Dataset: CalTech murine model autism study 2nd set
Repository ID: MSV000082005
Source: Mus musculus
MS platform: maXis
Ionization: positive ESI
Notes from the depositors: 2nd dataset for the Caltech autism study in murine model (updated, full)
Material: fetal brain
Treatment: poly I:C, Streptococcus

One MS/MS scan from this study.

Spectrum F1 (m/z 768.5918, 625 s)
87.045 (0.04); 125.002 (0.04) <C2H6O4P+>; 184.075 (1.00) <C5H15NO4P+>; 185.079 (0.06); 195.003 (0.03); 303.273 (0.02); 385.275 (0.19); 386.280 (0.05); 388.259 (0.06); 623.500 (0.08); 624.511 (0.14) <C37H71NO4P+>; 625.512 (0.03); 629.551 (0.08); 631.518 (0.06) <C43H67O3+>; 632.519 (0.02); 704.527 (0.03); 726.503 (0.02); 764.528 (0.06); 764.608 (0.03); 765.522 (0.07); 766.537 (0.06); 768.593 (0.28) <C44H83NO7P+ (precursor)>
Call: Level 3: PC O-36:4 | C44H82NO7P | [M+H]+.
